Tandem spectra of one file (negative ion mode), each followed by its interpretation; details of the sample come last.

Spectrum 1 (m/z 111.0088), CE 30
• 111.009 (100) = precursor
• 67.019 (37) = C4H3O- loss of CO2
• 85.029 (2)
Likely formula C5H4O3 ([M-H]-, ion C5H3O3-). Confidence 0.97. Retention time: 351 s.
Possible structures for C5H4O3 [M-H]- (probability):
  3-Furoic acid, O=C(O)c1ccoc1: 0.37
  5-oxo-2H-furan-3-carbaldehyde, O=CC1=CC(=O)OC1: 0.08
  2-Furoic acid, O=C(O)c1ccco1: 0.05
  not listed: 0.50

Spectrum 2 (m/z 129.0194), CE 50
• 85.030 (100) = C4H5O2- loss of CO2
• 129.020 (15) = precursor
• 61.091 (10)
• 94.924 (10)
Composition C5H5O4-; not identified further. Confidence 1.00. Retention time: 351 s.

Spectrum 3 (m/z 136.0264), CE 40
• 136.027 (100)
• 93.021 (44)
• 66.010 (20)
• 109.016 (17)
Likely formula C4H3N5O ([M-H]-, ion C4H2N5O-). Confidence 1.00. Retention time: 352 s.

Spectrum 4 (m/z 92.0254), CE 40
• 92.025 (100) = precursor
• 65.015 (66) = C3HN2- loss of HCN
• 66.010 (16)
• 64.007 (4)
Likely formula C4H3N3 ([M-H]-, ion C4H2N3-). Confidence 0.96. Retention time: 352 s.

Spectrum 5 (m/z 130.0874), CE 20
• 130.087 (100) = precursor
• 88.040 (3) = C3H6NO2- loss of C3H6
• 87.009 (1)
• 108.052 (1)
Likely formula C6H13NO2 ([M-H]-, ion C6H12NO2-). Confidence 0.91. Retention time: 352 s.

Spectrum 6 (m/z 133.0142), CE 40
• 115.004 (100) = C4H3O4- loss of H2O
• 71.014 (62) = C3H3O2- loss of CH2O3
• 133.014 (60) = precursor
• 72.993 (16) = C2HO3- loss of C2H4O2
• 89.024 (8) = C3H5O3- loss of CO2
C4H6O5, seen as [M-H]-. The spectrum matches Malic acid, O=C(O)CC(O)C(=O)O (MSI level 2). Class: Organic acids and derivatives / Hydroxy acids and derivatives. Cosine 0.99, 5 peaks. Retention time: 354 s.

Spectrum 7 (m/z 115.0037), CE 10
• 71.014 (100) = C3H3O2- loss of CO2
• 115.004 (55) = precursor
Composition C4H3O4-; not identified further. Another ion of the same compound would help confirm this. Confidence 0.98. Retention time: 354 s.

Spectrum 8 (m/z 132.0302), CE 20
• 115.004 (100) = C4H3O4- loss of NH3
• 71.014 (26) = C3H3O2- loss of CH3NO2
• 132.031 (15) = precursor
• 88.041 (11) = C3H6NO2- loss of CO2
• 72.993 (7) = C2HO3- loss of C2H5NO
• 89.025 (6) = C3H5O3- loss of HNCO
• 77.015 (4)
Composition C4H6NO4-; not identified further. Likely class: Carboxylic acids and derivatives. Confidence 1.00. Retention time: 356 s.

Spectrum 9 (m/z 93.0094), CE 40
• 93.010 (100) = precursor
• 65.015 (76) = C3HN2- loss of CO
• 66.010 (26)
• 65.999 (7) = C3NO- loss of HCN
• 64.007 (4)
Likely formula C4H2N2O ([M-H]-, ion C4HN2O-). Confidence 0.97. Retention time: 356 s.
Possible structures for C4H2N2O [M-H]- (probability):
  2-(hydroxymethylidene)propanedinitrile, N#CC(C#N)=CO: 0.29
  not listed: 0.71

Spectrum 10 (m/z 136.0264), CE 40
• 136.027 (100) = precursor
• 93.021 (54)
• 66.010 (18)
• 109.016 (14)
• 65.015 (14) = C3HN2- loss of CHN3O
• 75.093 (11)
Likely formula C4H3N5O ([M-H]-, ion C4H2N5O-). Confidence 0.98. Retention time: 357 s.

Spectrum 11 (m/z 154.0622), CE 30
• 154.062 (100) = precursor
• 93.046 (29) = C5H5N2- loss of CH3NO2
• 137.036 (22) = C6H5N2O2- loss of NH3
• 110.072 (13) = C5H8N3- loss of CO2
• 72.009 (7) = C2H2NO2- loss of C4H6N2
• 136.052 (7) = C6H6N3O- loss of H2O
• 81.046 (5) = C4H5N2- from *Cc1cnc[nH]1
• 108.057 (5) = C5H6N3- loss of CH2O2
• 80.038 (4) = C4H4N2-•
• 67.031 (4) = C3H3N2- loss of C3H5NO2
• 112.052 (3)
• 109.041 (2) = C5H5N2O- loss of CH3NO
• 124.070 (2)
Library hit: histidine; C6H9N3O2; [M-H]-; NC(Cc1cnc[nH]1)C(=O)O. Stereochemistry is not determined. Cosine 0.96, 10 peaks. Retention time: 359 s.

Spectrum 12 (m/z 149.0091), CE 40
• 149.009 (100) = precursor
• 87.009 (79) = C3H3O3- loss of CH2O3
• 72.993 (55) = C2HO3- loss of C2H4O3
• 59.014 (32) = C2H3O2- loss of C2H2O4
• 103.004 (19) = C3H3O4- loss of CH2O2
• 66.010 (12)
• 134.889 (9)
• 120.031 (9)
• 63.017 (8)
Composition C4H5O6-; not identified further. Likely class: Organooxygen compounds. Confidence 1.00. Retention time: 359 s.

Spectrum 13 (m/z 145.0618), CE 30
• 73.041 (100) = C2H5N2O- loss of C3H4O2
• 145.062 (56) = precursor
• 88.040 (36) = C3H6NO2- loss of C2H3NO
• 101.072 (5) = C4H9N2O- loss of CO2
Likely formula C5H10N2O3 ([M-H]-, ion C5H9N2O3-). Likely class: Carboxylic acids and derivatives. Confidence 1.00. Retention time: 359 s.
Possible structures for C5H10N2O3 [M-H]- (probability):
  3-[(2-aminoacetyl)amino]propanoic acid, NCC(=O)NCCC(=O)O: 0.35
  Glycyl-Alanine, CC(NC(=O)CN)C(=O)O: 0.25
  not listed: 0.40

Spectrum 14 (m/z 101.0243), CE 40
• 73.030 (100) = C3H5O2- loss of CO
• 57.035 (95) = C3H5O- loss of CO2
• 59.014 (85) = C2H3O2- loss of C2H2O
• 90.947 (56)
Composition C4H5O3-; not identified further. Confidence 1.00. Retention time: 360 s.

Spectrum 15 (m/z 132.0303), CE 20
• 115.004 (100) = C4H3O4- loss of NH3
• 132.030 (75) = precursor
• 88.040 (52) = C3H6NO2- loss of CO2
• 71.014 (27) = C3H3O2- loss of CH3NO2
• 72.993 (6) = C2HO3- loss of C2H5NO
• 89.025 (5) = C3H5O3- loss of HNCO
• 114.020 (4) = C4H4NO3- loss of H2O
Composition C4H6NO4-; not identified further. Likely class: Carboxylic acids and derivatives. Confidence 1.00. Retention time: 361 s.

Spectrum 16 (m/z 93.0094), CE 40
• 93.010 (100) = precursor
• 65.015 (76) = C3HN2- loss of CO
• 66.010 (23)
• 65.999 (11) = C3NO- loss of HCN
• 64.007 (8) = C3N2-•
Likely formula C4H2N2O ([M-H]-, ion C4HN2O-). Confidence 0.97. Retention time: 361 s.
Possible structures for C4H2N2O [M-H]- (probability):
  2-(hydroxymethylidene)propanedinitrile, N#CC(C#N)=CO: 0.29
  not listed: 0.71

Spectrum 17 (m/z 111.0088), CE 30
• 111.009 (100) = precursor
• 67.019 (44) = C4H3O- loss of CO2
Likely formula C5H4O3 ([M-H]-, ion C5H3O3-). Confidence 0.97. Retention time: 362 s.

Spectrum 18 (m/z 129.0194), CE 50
• 85.030 (100) = C4H5O2- loss of CO2
• 129.019 (12) = precursor
• 69.035 (8)
Composition C5H5O4-; not identified further. Another ion of the same compound would help confirm this. Confidence 0.98. Retention time: 362 s.

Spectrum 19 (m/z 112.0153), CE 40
• 112.015 (100) = precursor
• 68.002 (94) = C2N2O-•
• 68.022 (29)
• 69.009 (16) = C2HN2O- loss of HNCO
• 68.996 (15)
Likely formula C3H3N3O2 ([M-H]-, ion C3H2N3O2-). Confidence 0.98. Retention time: 362 s.
Possible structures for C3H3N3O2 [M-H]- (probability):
  2-amino-1H-imidazole-4,5-dione, NC1=NC(=O)C(=O)N1: 0.16
  1H-1,3,5-triazine-2,4-dione, O=c1nc[nH]c(=O)[nH]1: 0.07
  not listed: 0.77

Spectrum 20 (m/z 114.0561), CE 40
• 114.056 (100) = precursor
• 71.014 (37) = C3H3O2- loss of C2H5N
• 72.009 (3) = C2H2NO2- loss of C3H6
• 70.030 (2) = C3H4NO- loss of C2H4O
Composition C5H8NO2-; not identified further. Confidence 1.00. Retention time: 362 s.

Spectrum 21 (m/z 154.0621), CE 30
• 154.062 (100) = precursor
• 93.046 (31) = C5H5N2- loss of CH3NO2
• 137.036 (21) = C6H5N2O2- loss of NH3
• 110.072 (10) = C5H8N3- loss of CO2
• 136.052 (5) = C6H6N3O- loss of H2O
• 72.009 (5) = C2H2NO2- loss of C4H6N2
• 81.046 (5) = C4H5N2- from *Cc1cnc[nH]1
• 108.057 (4) = C5H6N3- loss of CH2O2
• 80.038 (4) = C4H4N2-•
• 109.041 (3) = C5H5N2O- loss of CH3NO
• 67.030 (3) = C3H3N2- loss of C3H5NO2
• 118.041 (1) = C6H4N3- loss of 2 H2O
• 59.037 (1)
[M-H]-, C6H9N3O2, NC(Cc1cnc[nH]1)C(=O)O, histidine [level 2] No standard was run, so an isomer is possible. Belongs to Organic acids and derivatives / Carboxylic acids and derivatives. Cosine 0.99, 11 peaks. Retention time: 364 s.

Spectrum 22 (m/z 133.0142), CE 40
• 115.004 (100) = C4H3O4- loss of H2O
• 71.014 (61) = C3H3O2- loss of CH2O3
• 133.014 (53) = precursor
• 72.993 (17) = C2HO3- loss of C2H4O2
• 89.025 (8) = C3H5O3- loss of CO2
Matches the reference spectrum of Malic acid. Formula C4H6O5, ion [M-H]-, structure O=C(O)CC(O)C(=O)O. Compound class: Hydroxy acids and derivatives. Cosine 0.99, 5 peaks. Retention time: 364 s.

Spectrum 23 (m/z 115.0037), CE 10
• 71.014 (100) = C3H3O2- loss of CO2
• 115.004 (51) = precursor
Composition C4H3O4-; not identified further. Another ion of the same compound would help confirm this. Confidence 0.98. Retention time: 364 s.

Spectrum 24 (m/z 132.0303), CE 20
• 115.004 (100) = C4H3O4- loss of NH3
• 132.030 (34) = precursor
• 88.040 (23) = C3H6NO2- loss of CO2
• 71.014 (22) = C3H3O2- loss of CH3NO2
• 72.993 (7) = C2HO3- loss of C2H5NO
• 89.025 (6) = C3H5O3- loss of HNCO
Composition C4H6NO4-; not identified further. Likely class: Carboxylic acids and derivatives. Confidence 1.00. Retention time: 366 s.

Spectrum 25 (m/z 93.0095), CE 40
• 93.010 (100) = precursor
• 65.015 (73) = C3HN2- loss of CO
• 66.010 (28)
• 65.998 (7) = C3NO- loss of HCN
• 64.007 (6)
• 53.908 (4)
Likely formula C4H2N2O ([M-H]-, ion C4HN2O-). Confidence 0.97. Retention time: 367 s.
Possible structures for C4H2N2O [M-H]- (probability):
  2-(hydroxymethylidene)propanedinitrile, N#CC(C#N)=CO: 0.29
  not listed: 0.71

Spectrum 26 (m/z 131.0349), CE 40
• 87.045 (100) = C4H7O2- loss of CO2
• 131.035 (51) = precursor
• 113.025 (6) = C5H5O3- loss of H2O
• 87.009 (4)
• 100.045 (4)
Composition C5H7O4-; not identified further. Confidence 1.00. Retention time: 367 s.

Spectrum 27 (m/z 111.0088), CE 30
• 111.009 (100) = precursor
• 67.019 (50) = C4H3O- loss of CO2
Likely formula C5H4O3 ([M-H]-, ion C5H3O3-). Confidence 0.97. Retention time: 367 s.

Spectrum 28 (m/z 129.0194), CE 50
• 85.030 (100) = C4H5O2- loss of CO2
• 129.019 (13) = precursor
• 57.035 (9) = C3H5O- loss of C2O3
Composition C5H5O4-; not identified further. Confidence 1.00. Retention time: 367 s.

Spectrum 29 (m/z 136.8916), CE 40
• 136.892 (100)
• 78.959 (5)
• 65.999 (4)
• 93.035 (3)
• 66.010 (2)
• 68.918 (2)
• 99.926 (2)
Not annotated. Retention time: 368 s.

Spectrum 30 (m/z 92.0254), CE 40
• 92.026 (100) = precursor
• 65.015 (78) = C3HN2- loss of HCN
• 66.010 (17)
• 90.071 (5)
• 57.007 (4)
Likely formula C4H3N3 ([M-H]-, ion C4H2N3-). Confidence 0.95. Retention time: 368 s.

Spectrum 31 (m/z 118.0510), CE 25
• 74.025 (100) = C2H4NO2- loss of C2H4O
• 118.052 (51) = precursor
• 90.010 (47)
• 91.030 (17)
• 80.094 (12)
• 52.918 (12)
Likely formula C4H9NO3 ([M-H]-, ion C4H8NO3-). Confidence 0.97. Retention time: 369 s.
Possible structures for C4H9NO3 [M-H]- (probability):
  threonine, CC(O)C(N)C(=O)O: 0.37
  .gamma.-Amino-.beta.-hydroxybutyric acid, NCC(O)CC(=O)O: 0.06
  O-methylserine, COCC(N)C(=O)O: 0.06
  not listed: 0.51

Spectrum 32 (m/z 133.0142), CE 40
• 115.004 (100) = C4H3O4- loss of H2O
• 71.014 (60) = C3H3O2- loss of CH2O3
• 133.014 (55) = precursor
• 72.993 (18) = C2HO3- loss of C2H4O2
• 89.025 (8) = C3H5O3- loss of CO2
Putatively Malic acid (C4H6O5, [M-H]-): O=C(O)CC(O)C(=O)O. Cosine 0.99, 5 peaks. Retention time: 370 s.

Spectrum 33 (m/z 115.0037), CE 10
• 71.014 (100) = C3H3O2- loss of CO2
• 115.004 (52) = precursor
Composition C4H3O4-; not identified further. Another ion of the same compound would help confirm this. Confidence 0.98. Retention time: 370 s.

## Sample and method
Acquired on: Thermo Orbitrap Exploris 120
Preparation in this study: Cells extracted with cold 80% methanol, sonicated, dried and reconstituted. HILIC (Z-HILIC) LC with Orbitrap Exploris 120, negative ESI, full scan m/z 70-1050 at 120000 resolution, data-dependent MS2.
Run details: run type: pooled QC; chromatography: HILIC; Atlantis Premier BEH Z-HILIC Column (2.1 × 100 mm, 1.7 μm); material: Tumor cells
Title: Metabolic Flux Analysis of Glycolysis and the Pentose Phosphate Pathway Using U-¹³C-Glucose Stable Isotope Tracing in Wild-type and sgTIGAR HT-29 Cl.16E Cells
Accession: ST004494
